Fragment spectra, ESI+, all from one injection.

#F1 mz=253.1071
strong (>30%): 105.0702 [C8H9+] 119.0858 [C9H11+] 123.0806 [C8H11O+] 133.1013 [C10H13+] 147.0805 [C10H11O+] 151.0754 [C9H11O2+] 161.0962 [C11H13O+ loss of C2H4O4] 165.0908 [C10H13O2+ loss of C3H4O3] 175.1116 [C12H15O+ loss of CH2O4] 179.0702 [C10H11O3+ loss of C3H6O2] 193.0857 [C11H13O3+ loss of C2H4O2] 225.1111
medium (5-30%): 135.0806 [C9H11O+] 147.1169 [C11H15+] 149.0962 [C10H13O+] 179.1065 [C11H15O2+ loss of C2H2O3] 193.1208 221.1169
Result: The ion is C13H17O5+. RT = 7.3 min

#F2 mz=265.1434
strong (>30%): 101.0601 [C5H9O2+] 145.1012 [C11H13+] 159.1171 [C12H15+] 163.0755 [C10H11O2+] 205.1224 [C13H17O2+ loss of C2H4O2] 233.1176 [C14H17O3+ loss of CH4O] 265.1445 [C15H21O4+ (precursor)]
medium (5-30%): 119.0858 [C9H11+] 121.1012 [C9H13+] 131.0858 [C10H11+] 135.0804 [C9H11O+] 149.0962 [C10H13O+] 173.0965 [C12H13O+ loss of C3H8O3] 187.1116 [C13H15O+ loss of C2H6O3] 191.1063 [C12H15O2+ loss of C3H6O2] 191.1432 [C13H19O+ loss of C2H2O3] 205.0870 [C12H13O3+ loss of C3H8O] 219.1382 [C14H19O2+ loss of CH2O2]
Result: The ion is C15H21O4+. RT = 7.3 min

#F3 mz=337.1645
strong (>30%): 59.0499 [C3H7O+] 93.0704 [C7H9+] 97.0288 [C5H5O2+] 119.0857 [C9H11+] 121.1012 [C9H13+] 131.0855 [C10H11+] 133.1014 [C10H13+] 145.1010 [C11H13+] 151.0752 [C9H11O2+] 157.1010 [C12H13+] 171.1168 [C13H15+] 175.1112 189.1276 [C13H17O+] 217.1226 [C14H17O2+] 231.1376 235.1326 [C14H19O3+] 245.1166 259.1323
Result: The ion is C18H25O6+. RT = 7.3 min

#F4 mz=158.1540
strong (>30%): 102.0917 [C5H12NO+ loss of C4H8] 158.1540 [C9H20NO+ (precursor)]
medium (5-30%): 57.0706 [C4H9+]
weak (<5%): 116.1073 128.9507
Result: C9H20NO+; most likely C9H19NO as [M+H]+. No structure assigned. RT = 7.3 min

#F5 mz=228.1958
strong (>30%): 67.0549 [C5H7+] 81.0705 [C6H9+] 83.0861 [C6H11+] 95.0860 [C7H11+] 109.1015 [C8H13+] 175.1484 [C13H19+ loss of 2 H2O + NH3]
medium (5-30%): 55.0550 [C4H7+] 69.0705 [C5H9+] 93.0705 [C7H9+] 97.1016 [C7H13+] 111.0810 [C7H11O+] 119.0859 [C9H11+] 123.1169 [C9H15+] 133.1012 [C10H13+ loss of C3H13NO2] 147.1163 151.1481 [C11H19+ loss of C2H7NO2] 193.1589 [C13H21O+ loss of H2O + NH3] 217.0300
Result: The ion is C13H26NO2+. RT = 7.3 min

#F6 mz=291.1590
strong (>30%): 119.0860 [C9H11+] 143.0856 [C11H11+] 145.1014 [C11H13+] 157.1013 [C12H13+] 171.0811 [C12H11O+] 171.1170 [C13H15+] 175.1114 [C12H15O+] 185.1330 [C14H17+] 189.0911 [C12H13O2+] 199.1119 [C14H15O+ loss of C3H8O3] 203.1061 213.1267 217.1220 [C14H17O2+ loss of C3H6O2] 231.1007 231.1378 [C15H19O2+ loss of C2H4O2] 245.1526 273.1490 [C17H21O3+ loss of H2O] 291.1594 [C17H23O4+ (precursor)]
Result: The ion is C17H23O4+. RT = 7.4 min

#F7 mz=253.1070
strong (>30%): 105.0702 [C8H9+] 119.0858 [C9H11+] 147.0804 [C10H11O+] 151.0754 [C9H11O2+] 165.0910 [C10H13O2+ loss of C3H4O3] 179.0703 [C10H11O3+ loss of C3H6O2] 193.0859 [C11H13O3+ loss of C2H4O2] 225.1119 [C12H17O4+ loss of CO]
medium (5-30%): 93.0705 [C7H9+] 107.0858 [C8H11+] 123.0807 [C8H11O+] 133.0650 [C9H9O+] 133.1013 [C10H13+] 135.0805 [C9H11O+] 149.0962 [C10H13O+] 175.0758 [C11H11O2+ loss of C2H6O3] 179.1066 [C11H15O2+ loss of C2H2O3] 193.1210
Result: The ion is C13H17O5+. RT = 7.4 min

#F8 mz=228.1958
strong (>30%): 67.0549 [C5H7+] 81.0704 [C6H9+] 83.0861 [C6H11+] 95.0860 [C7H11+] 109.1015 [C8H13+] 175.1482 [C13H19+ loss of 2 H2O + NH3]
medium (5-30%): 55.0549 [C4H7+] 69.0705 [C5H9+] 93.0703 [C7H9+] 97.0653 [C6H9O+] 97.1016 [C7H13+] 107.0858 [C8H11+] 111.0808 [C7H11O+] 119.0858 [C9H11+] 123.1170 [C9H15+] 133.1014 [C10H13+ loss of C3H13NO2] 147.1167 [C11H15+ loss of C2H11NO2] 193.1587 [C13H21O+ loss of H2O + NH3]
Result: The ion is C13H26NO2+. Class: Fatty Acyls. RT = 7.5 min

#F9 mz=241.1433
strong (>30%): 107.0859 [C8H11+] 121.1014 [C9H13+] 125.0962 [C8H13O+] 135.1169 [C10H15+] 163.1118 [C11H15O+ loss of C2H6O3] 167.0706 [C9H11O3+ loss of C4H10O] 181.1223 [C11H17O2+ loss of C2H4O2] 205.1223 [C13H17O2+ loss of 2 H2O]
medium (5-30%): 69.0705 [C5H9+] 93.0704 [C7H9+] 95.0861 [C7H11+] 119.0856 [C9H11+] 123.0806 [C8H11O+] 133.1011 [C10H13+] 145.1014 [C11H13+ loss of C2H8O4] 159.1167 [C12H15+ loss of CH6O4] 177.1275 [C12H17O+ loss of CH2O2 + H2O] 223.1318
Result: C13H21O4+; most likely C13H20O4 as [M+H]+. No structure assigned. RT = 7.6 min

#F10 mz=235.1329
strong (>30%): 105.0703 [C8H9+] 107.0861 [C8H11+] 119.0859 [C9H11+] 133.1013 [C10H13+] 147.0803 [C10H11O+ loss of C4H8O2] 147.1169 [C11H15+ loss of C3H4O3] 161.0594 [C10H9O2+ loss of C4H10O] 161.0962 [C11H13O+ loss of C3H6O2] 161.1321 [C12H17+ loss of C2H2O3] 175.0756 [C11H11O2+ loss of C3H8O] 175.1118 [C12H15O+ loss of C2H4O2] 175.1480 189.1278 [C13H17O+ loss of CH2O2] 203.1067 [C13H15O2+ loss of CH4O] 235.1328 [C14H19O3+ (precursor)]
medium (5-30%): 81.0704 [C6H9+] 157.1010 [C12H13+ loss of C2H6O3] 217.1227 [C14H17O2+ loss of H2O]
Result: The ion is C14H19O3+. RT = 7.7 min

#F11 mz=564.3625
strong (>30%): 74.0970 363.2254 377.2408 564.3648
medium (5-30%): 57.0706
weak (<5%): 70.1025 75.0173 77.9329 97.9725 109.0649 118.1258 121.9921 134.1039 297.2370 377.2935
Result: Not annotated. RT = 7.7 min

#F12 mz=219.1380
strong (>30%): 219.1377 [C14H19O2+ (precursor)]
medium (5-30%): 57.0706 [C4H9+] 81.0705 [C6H9+] 107.0858 [C8H11+] 131.0856 [C10H11+ loss of C4H8O2] 135.0804 [C9H11O+ loss of C5H8O] 145.1013 [C11H13+ loss of C3H6O2] 159.0805 [C11H11O+ loss of C3H8O] 159.1169 [C12H15+ loss of C2H4O2] 163.0753 [C10H11O2+ loss of C4H8] 173.1324 [C13H17+ loss of CH2O2] 177.1272 [C12H17O+ loss of C2H2O]
weak (<5%): 94.0656 105.0701 [C8H9+] 119.0856 [C9H11+] 121.1012 [C9H13+ loss of C5H6O2] 133.1014 [C10H13+ loss of C4H6O2] 173.0963 [C12H13O+ loss of C2H6O]
Result: The ion is C14H19O2+. RT = 7.8 min

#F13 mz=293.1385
strong (>30%): 81.0706 [C6H9+] 83.0497 [C5H7O+] 97.0651 [C6H9O+] 109.0651 [C7H9O+] 141.0546 [C7H9O3+] 145.1013 [C11H13+] 159.1169 [C12H15+] 165.0549 [C9H9O3+] 173.0961 [C12H13O+] 187.1118 [C13H15O+] 201.0910 [C13H13O2+ loss of C3H8O3] 205.1219 215.1065 [C14H15O2+ loss of C2H6O3] 219.1011 233.1170 [C14H17O3+ loss of C2H4O2] 243.1021 [C15H15O3+ loss of CH6O2] 261.1130 [C15H17O4+ loss of CH4O] 293.1391 [C16H21O5+ (precursor)]
Result: The ion is C16H21O5+. RT = 7.8 min

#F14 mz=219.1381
strong (>30%): 145.1013 [C11H13+ loss of C3H6O2] 159.1171 [C12H15+ loss of C2H4O2] 173.1326 [C13H17+ loss of CH2O2] 219.1380 [C14H19O2+ (precursor)]
medium (5-30%): 105.0704 [C8H9+] 107.0861 [C8H11+] 119.0858 [C9H11+] 121.1016 [C9H13+ loss of C5H6O2] 131.0858 [C10H11+ loss of C4H8O2] 133.1011 [C10H13+ loss of C4H6O2] 135.0807 [C9H11O+ loss of C5H8O] 149.0963 [C10H13O+ loss of C4H6O] 159.0806 [C11H11O+ loss of C3H8O] 163.0755 [C10H11O2+ loss of C4H8] 173.0965 [C12H13O+ loss of C2H6O] 177.0916 [C11H13O2+ loss of C3H6] 191.1432 [C13H19O+ loss of CO] 201.1280 [C14H17O+ loss of H2O]
Result: The ion is C14H19O2+. RT = 7.8 min

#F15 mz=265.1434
strong (>30%): 95.0497 [C6H7O+] 135.0806 [C9H11O+] 145.1013 [C11H13+] 159.1170 [C12H15+] 173.0959 [C12H13O+ loss of C3H8O3] 187.1109 191.1067 [C12H15O2+ loss of C3H6O2] 205.1222 [C13H17O2+ loss of C2H4O2] 233.1175 [C14H17O3+ loss of CH4O]
medium (5-30%): 119.0857 [C9H11+] 121.1017 [C9H13+] 131.0852 [C10H11+] 149.0969 [C10H13O+] 163.0756 [C10H11O2+] 163.1115 [C11H15O+] 177.0904 205.0856 [C12H13O3+ loss of C3H8O] 265.1459 [C15H21O4+ (precursor)]
Result: The ion is C15H21O4+. RT = 7.9 min

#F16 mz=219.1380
strong (>30%): 131.0856 [C10H11+ loss of C4H8O2] 145.1012 [C11H13+ loss of C3H6O2] 159.0805 [C11H11O+ loss of C3H8O] 159.1167 [C12H15+ loss of C2H4O2] 173.1324 [C13H17+ loss of CH2O2] 219.1377 [C14H19O2+ (precursor)]
medium (5-30%): 105.0702 [C8H9+] 107.0861 [C8H11+] 117.0702 [C9H9+] 119.0858 [C9H11+] 121.1013 [C9H13+ loss of C5H6O2] 133.1016 [C10H13+ loss of C4H6O2] 135.0803 [C9H11O+ loss of C5H8O] 163.0749 [C10H11O2+ loss of C4H8] 173.0966 [C12H13O+ loss of C2H6O] 177.0913 [C11H13O2+ loss of C3H6] 191.1061 191.1435 [C13H19O+ loss of CO]
Result: The ion is C14H19O2+. RT = 8.0 min

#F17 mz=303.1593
strong (>30%): 201.0913 [C13H13O2+] 202.0987 [C13H14O2+•] 203.1066 [C13H15O2+] 243.1384 [C16H19O2+ loss of C2H4O2] 245.1172 [C15H17O3+ loss of C3H6O] 303.1594 [C18H23O4+ (precursor)]
medium (5-30%): 83.0859 [C6H11+] 107.0858 [C8H11+] 157.1010 [C12H13+] 159.1171 [C12H15+] 161.0596 [C10H9O2+] 161.0962 [C11H13O+] 173.0965 [C12H13O+] 175.1123 [C12H15O+] 201.1252 227.1064 [C15H15O2+ loss of C3H8O2] 257.1546 [C17H21O2+ loss of CH2O2] 261.1487 [C16H21O3+ loss of C2H2O]
Result: The ion is C18H23O4+. RT = 8.1 min

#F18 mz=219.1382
strong (>30%): 121.1015 [C9H13+ loss of C5H6O2] 131.0858 [C10H11+ loss of C4H8O2] 145.1012 [C11H13+ loss of C3H6O2] 159.0807 [C11H11O+ loss of C3H8O] 159.1170 [C12H15+ loss of C2H4O2] 219.1378 [C14H19O2+ (precursor)]
medium (5-30%): 81.0704 [C6H9+] 105.0702 [C8H9+] 107.0860 [C8H11+] 117.0699 [C9H9+] 119.0860 [C9H11+] 125.0598 [C7H9O2+ loss of C7H10] 135.0807 [C9H11O+ loss of C5H8O] 145.0650 [C10H9O+ loss of C4H10O] 173.0966 [C12H13O+ loss of C2H6O] 173.1325 [C13H17+ loss of CH2O2] 177.0910 [C11H13O2+ loss of C3H6] 201.0914
Result: The ion is C14H19O2+. RT = 8.1 min

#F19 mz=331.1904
strong (>30%): 203.1067 [C13H15O2+] 331.1908 [C20H27O4+ (precursor)]
medium (5-30%): 81.0706 [C6H9+] 93.0704 [C7H9+] 95.0861 [C7H11+] 107.0859 [C8H11+] 145.1012 [C11H13+] 161.0961 [C11H13O+] 183.1178 [C14H15+] 187.1110 215.1070 [C14H15O2+] 225.1276 [C16H17O+] 229.1228 [C15H17O2+] 243.1385 [C16H19O2+ loss of C4H8O2] 271.1330 [C17H19O3+ loss of C3H8O] 271.1694 [C18H23O2+ loss of C2H4O2] 285.1854 [C19H25O2+ loss of CH2O2] 313.1805 [C20H25O3+ loss of H2O]
Result: The ion is C20H27O4+. RT = 8.1 min

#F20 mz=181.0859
strong (>30%): 139.0390 [C7H7O3+ loss of C3H6] 163.0754 [C10H11O2+ loss of H2O] 181.0858 [C10H13O3+ (precursor)]
medium (5-30%): 55.0549 [C4H7+] 93.0704 [C7H9+ loss of C3H4O3] 95.0862 [C7H11+ loss of C3H2O3] 107.0497 [C7H7O+ loss of C3H6O2] 107.0860 [C8H11+ loss of C2H2O3] 111.0443 [C6H7O2+ loss of C4H6O] 121.0650 [C8H9O+ loss of C2H4O2] 121.1014 125.0235 [C6H5O3+ loss of C4H8] 126.0314 [C6H6O3+•] 135.0806 [C9H11O+ loss of CH2O2] 135.1172 139.0753 [C8H11O2+ loss of C2H2O] 153.0548 [C8H9O3+ loss of C2H4] 163.1107
Result: C10H13O3+; most likely C10H12O3 as [M+H]+. No structure assigned. RT = 8.1 min

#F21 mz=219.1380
strong (>30%): 219.1379 [C14H19O2+ (precursor)]
medium (5-30%): 81.0705 [C6H9+] 105.0702 [C8H9+] 107.0862 [C8H11+] 117.0700 [C9H9+] 119.0858 [C9H11+] 131.0856 [C10H11+ loss of C4H8O2] 133.1013 [C10H13+ loss of C4H6O2] 135.0806 [C9H11O+ loss of C5H8O] 145.0650 [C10H9O+ loss of C4H10O] 145.1012 [C11H13+ loss of C3H6O2] 159.0807 [C11H11O+ loss of C3H8O] 159.1169 [C12H15+ loss of C2H4O2] 163.0753 [C10H11O2+ loss of C4H8] 173.0962 [C12H13O+ loss of C2H6O] 173.1323 [C13H17+ loss of CH2O2] 177.0908 [C11H13O2+ loss of C3H6] 191.1418
Result: The ion is C14H19O2+. RT = 8.2 min

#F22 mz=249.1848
strong (>30%): 59.0498 [C3H7O+] 95.0859 [C7H11+] 107.0858 [C8H11+] 119.0858 [C9H11+] 121.1015 [C9H13+] 133.1013 [C10H13+] 147.1168 [C11H15+] 161.0959 [C11H13O+ loss of C5H12O] 161.1324 [C12H17+ loss of C4H8O2] 163.1481 [C12H19+ loss of C4H6O2] 175.1115 [C12H15O+ loss of C4H10O] 189.0905 189.1277 [C13H17O+ loss of C3H8O] 189.1638 [C14H21+ loss of C2H4O2] 203.1791 [C15H23+ loss of CH2O2] 217.0862 221.1897 [C15H25O+ loss of CO] 249.1844 [C16H25O2+ (precursor)]
Result: The ion is C16H25O2+. RT = 8.2 min

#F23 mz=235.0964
strong (>30%): 119.0856 [C9H11+] 133.1012 [C10H13+] 161.0960 [C11H13O+ loss of C2H2O3] 175.0755 [C11H11O2+ loss of C2H4O2] 175.1117 203.0707 [C12H11O3+ loss of CH4O] 235.0963 [C13H15O4+ (precursor)]
medium (5-30%): 57.0705 [C4H9+] 105.0703 [C8H9+] 131.0856 [C10H11+] 147.0802 [C10H11O+ loss of C3H4O3] 147.1167 [C11H15+ loss of C2O4] 157.1006 161.0594 [C10H9O2+ loss of C3H6O2] 161.1330 175.1484 189.1271 207.1011
Result: The ion is C13H15O4+. RT = 8.2 min

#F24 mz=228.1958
strong (>30%): 71.0498 [C4H7O+] 81.0705 [C6H9+] 95.0860 [C7H11+] 228.1961 [C13H26NO2+ (precursor)]
medium (5-30%): 55.0548 [C4H7+] 67.0549 [C5H7+] 69.0705 [C5H9+] 83.0860 [C6H11+] 93.0703 [C7H9+] 97.0653 [C6H9O+] 105.0704 [C8H9+] 109.1016 [C8H13+] 119.0857 [C9H11+] 133.1012 [C10H13+ loss of C3H13NO2] 135.1169 [C10H15+ loss of C3H11NO2] 161.1327 [C12H17+ loss of CH9NO2] 196.1698 [C12H22NO+ loss of CH4O] 211.1695 [C13H23O2+ loss of NH3]
Result: C13H26NO2+; most likely C13H25NO2 as [M+H]+. No structure assigned. RT = 8.4 min

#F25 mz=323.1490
strong (>30%): 81.0705 [C6H9+] 109.0653 [C7H9O+] 199.0754 203.1077 [C13H15O2+] 211.0602 [C10H11O5+] 217.0865 [C13H13O3+] 231.1016 [C14H15O3+ loss of C3H8O3] 263.1284 [C15H19O4+ loss of C2H4O2] 291.1235 [C16H19O5+ loss of CH4O]
medium (5-30%): 105.0704 [C8H9+] 119.0859 [C9H11+] 133.1015 [C10H13+] 171.0812 [C12H11O+] 171.1173 [C13H15+] 189.0918 [C12H13O2+] 235.0968 [C13H15O4+ loss of C4H8O2] 259.0965 [C15H15O4+ loss of C2H8O2] 323.1459
Result: The ion is C17H23O6+. RT = 8.4 min

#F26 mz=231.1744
strong (>30%): 133.1014 [C10H13+ loss of C6H10O] 147.1170 [C11H15+ loss of C5H8O] 157.1012 [C12H13+ loss of C4H10O] 171.1168 [C13H15+ loss of C3H8O] 213.1638 [C16H21+ loss of H2O] 231.1741 [C16H23O+ (precursor)]
medium (5-30%): 81.0705 [C6H9+] 91.0548 [C7H7+] 105.0702 [C8H9+] 119.0857 [C9H11+] 121.1013 [C9H13+] 131.0856 [C10H11+] 143.0856 [C11H11+ loss of C5H12O] 145.1015 [C11H13+ loss of C5H10O] 159.1169 [C12H15+ loss of C4H8O] 185.0962 185.1327 [C14H17+ loss of C2H6O] 203.1071
Result: The ion is C16H23O+. RT = 8.5 min

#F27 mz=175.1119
strong (>30%): 175.1120 [C12H15O+ (precursor)]
medium (5-30%): 91.0549 [C7H7+ loss of C5H8O] 105.0704 [C8H9+ loss of C4H6O] 119.0858 [C9H11+ loss of C3H4O] 133.1013 [C10H13+ loss of C2H2O] 142.0779 [C11H10+•] 147.0807 [C10H11O+ loss of C2H4] 147.1172 [C11H15+ loss of CO] 157.1013 [C12H13+ loss of H2O]
weak (<5%): 81.0703 [C6H9+ loss of C6H6O] 117.0699 [C9H9+ loss of C3H6O] 129.0703 [C10H9+ loss of C2H6O] 131.0858 [C10H11+ loss of C2H4O] 133.0650 [C9H9O+ loss of C3H6] 133.9302 147.0562 151.9410 160.0885 [C11H12O+•]
Result: The ion is C12H15O+. RT = 8.6 min

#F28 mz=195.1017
strong (>30%): 163.0754 [C10H11O2+ loss of CH4O] 195.1015 [C11H15O3+ (precursor)]
medium (5-30%): 71.0498 [C4H7O+] 93.0704 [C7H9+] 95.0860 [C7H11+] 107.0859 [C8H11+ loss of C3H4O3] 121.0650 [C8H9O+ loss of C3H6O2] 121.1014 [C9H13+ loss of C2H2O3] 135.0443 [C8H7O2+ loss of C3H8O] 135.0806 [C9H11O+ loss of C2H4O2] 153.0547 [C8H9O3+ loss of C3H6] 165.0911 [C10H13O2+ loss of CH2O] 167.0708 [C9H11O3+ loss of C2H4]
weak (<5%): 79.0549 [C6H7+] 93.0341 [C6H5O+] 121.0288 [C7H5O2+ loss of C4H10O] 123.0441 [C7H7O2+ loss of C4H8O] 135.1173
Result: The ion is C11H15O3+. RT = 8.6 min

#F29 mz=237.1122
strong (>30%): 195.1016 [C11H15O3+ loss of C2H2O]
medium (5-30%): 81.0705 [C6H9+] 95.0860 [C7H11+] 107.0859 [C8H11+] 109.1014 [C8H13+] 121.1012 [C9H13+] 135.0805 [C9H11O+] 135.1170 [C10H15+] 137.0962 [C9H13O+] 145.1013 [C11H13+ loss of C2H4O4] 159.1167 [C12H15+ loss of CH2O4] 163.0754 [C10H11O2+ loss of C3H6O2] 163.1118 [C11H15O+ loss of C2H2O3] 177.0910 [C11H13O2+ loss of C2H4O2] 177.1274 205.1225 217.9358
weak (<5%): 131.0859 [C10H11+]
Result: The ion is C13H17O4+. RT = 8.6 min

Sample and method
Source given for the study: environmental samples
Mass spectrometer: Q Exactive HF
Preparation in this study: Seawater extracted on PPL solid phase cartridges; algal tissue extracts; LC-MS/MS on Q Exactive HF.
This injection: material: seawater dissolved organic matter; water position: Benthos; setting: kelp forest site 1; extract: PPL solid phase extraction
Dataset: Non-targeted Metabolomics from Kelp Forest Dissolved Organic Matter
